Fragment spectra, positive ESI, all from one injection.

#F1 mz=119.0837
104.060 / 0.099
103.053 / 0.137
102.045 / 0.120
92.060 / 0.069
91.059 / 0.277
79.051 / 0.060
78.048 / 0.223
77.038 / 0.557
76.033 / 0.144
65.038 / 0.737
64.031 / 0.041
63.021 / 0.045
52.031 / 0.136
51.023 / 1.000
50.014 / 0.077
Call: The ion is C9H11+. Estimated probability 0.99. It comes off at 128 s.
Peak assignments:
  51.023 C4H3+ (C5H8 lost)
  65.038 C5H5+ (C4H6 lost)
  77.038 C6H5+ (C3H6 lost)
  103.053 C8H7+ (CH4 lost)

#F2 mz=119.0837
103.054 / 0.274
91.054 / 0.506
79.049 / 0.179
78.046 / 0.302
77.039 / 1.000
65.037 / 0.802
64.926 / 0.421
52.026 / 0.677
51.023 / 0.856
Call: The ion is C9H11+. Estimated probability 0.99. It comes off at 130 s.
Peak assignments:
  51.023 C4H3+ (C5H8 lost)
  65.037 C5H5+ (C4H6 lost)
  77.039 C6H5+ (C3H6 lost)
  91.054 C7H7+ (C2H4 lost)
  103.054 C8H7+ (CH4 lost)

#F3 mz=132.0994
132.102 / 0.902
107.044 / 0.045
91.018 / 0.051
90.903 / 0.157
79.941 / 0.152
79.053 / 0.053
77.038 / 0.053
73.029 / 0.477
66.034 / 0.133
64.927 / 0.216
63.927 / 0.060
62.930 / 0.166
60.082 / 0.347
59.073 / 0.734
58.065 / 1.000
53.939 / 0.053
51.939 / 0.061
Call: Likely formula C6H13NO2 ([M+H]+, ion C6H14NO2+). Estimated probability 0.90. It comes off at 248 s.
Peak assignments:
  58.065 C3H8N+ (C3H6O2 lost)
  60.082 C3H10N+ (C3H4O2 lost)
  66.034 C4H4N+ (C2H10O2 lost)
  73.029 C3H5O2+ (C3H9N lost)
  79.053 C6H7+ (2 H2O + NH3 lost)
  132.102 C6H14NO2+ precursor
Possible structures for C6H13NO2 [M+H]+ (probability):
  Alanine betaine, CC(C(=O)[O-])[N+](C)(C)C: 0.11
  something else: 0.89

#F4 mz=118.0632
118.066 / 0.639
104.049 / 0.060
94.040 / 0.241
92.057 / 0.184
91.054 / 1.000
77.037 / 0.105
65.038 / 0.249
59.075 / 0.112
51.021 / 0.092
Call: The ion is C8H8N+. Estimated probability 0.92. It comes off at 88 s.
Peak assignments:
  65.038 C5H5+ (C3H3N lost)
  77.037 C6H5+ (C2H3N lost)
  91.054 C7H7+ (HCN lost)
  104.049 C7H6N+ (CH2 lost)
  118.066 C8H8N+ precursor

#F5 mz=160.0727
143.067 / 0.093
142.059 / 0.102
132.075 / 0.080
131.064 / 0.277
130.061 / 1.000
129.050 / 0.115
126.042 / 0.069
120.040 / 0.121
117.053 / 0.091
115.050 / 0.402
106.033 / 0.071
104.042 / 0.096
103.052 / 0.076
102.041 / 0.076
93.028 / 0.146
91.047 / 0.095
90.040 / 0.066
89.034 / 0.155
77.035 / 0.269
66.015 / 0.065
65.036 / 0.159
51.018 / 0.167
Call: The ion is C8H11NNaO+. Another ion of the same compound would help confirm this. Estimated probability 0.95. It comes off at 32 s.
Peak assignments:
  120.040 C5H7NNaO+ (C3H4 lost)
  130.061 C7H9NNa+ (CH2O lost)

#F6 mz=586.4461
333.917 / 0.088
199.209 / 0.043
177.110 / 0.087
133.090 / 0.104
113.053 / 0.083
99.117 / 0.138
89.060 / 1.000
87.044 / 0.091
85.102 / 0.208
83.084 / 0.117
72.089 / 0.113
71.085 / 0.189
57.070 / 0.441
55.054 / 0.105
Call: Likely formula C29H60O10 ([M+NH4]+, ion C29H64NO10+). Class: Organooxygen compounds. Estimated probability 0.95. It comes off at 148 s.
Peak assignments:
  55.054 C4H7+
  57.070 C4H9+
  71.085 C5H11+
  83.084 C6H11+
  85.102 C6H13+
  87.044 C4H7O2+
  89.060 C4H9O2+
  99.117 C7H15+
  177.110 C8H17O4+
Possible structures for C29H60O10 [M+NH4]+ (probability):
  CCCCCCCCCCCOCCOCCOCCOCCOCCOCCOCCOCCOCCO: 0.52
  something else: 0.48

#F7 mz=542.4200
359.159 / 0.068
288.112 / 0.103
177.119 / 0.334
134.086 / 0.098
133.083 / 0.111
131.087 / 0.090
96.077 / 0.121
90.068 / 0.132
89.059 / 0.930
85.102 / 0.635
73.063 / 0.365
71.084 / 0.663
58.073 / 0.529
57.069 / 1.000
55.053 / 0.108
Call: Likely formula C27H56O9 ([M+NH4]+, ion C27H60NO9+). Class: Organooxygen compounds. Estimated probability 0.90. It comes off at 149 s.
Peak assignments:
  55.053 C4H7+
  57.069 C4H9+
  71.084 C5H11+
  73.063 C4H9O+
  85.102 C6H13+
  89.059 C4H9O2+
Possible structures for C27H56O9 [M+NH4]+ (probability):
  CCCCCCCCCCCOCCOCCOCCOCCOCCOCCOCCOCCO: 0.55
  CCCCCCCCCCCCOCOCCOCCOCCOCCOCCOCCOCCO: 0.04
  CCCCCCCCCCCCCOC(O)COCCOCCOCCOCCOCCOCCO (in silico): 0.03
  something else: 0.38

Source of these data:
Organism: Antarctic bacteria
Instrument: Agilent QTOF
Treatment: sodium nitroprusside (SNP)
Medium: ISP2
Dataset: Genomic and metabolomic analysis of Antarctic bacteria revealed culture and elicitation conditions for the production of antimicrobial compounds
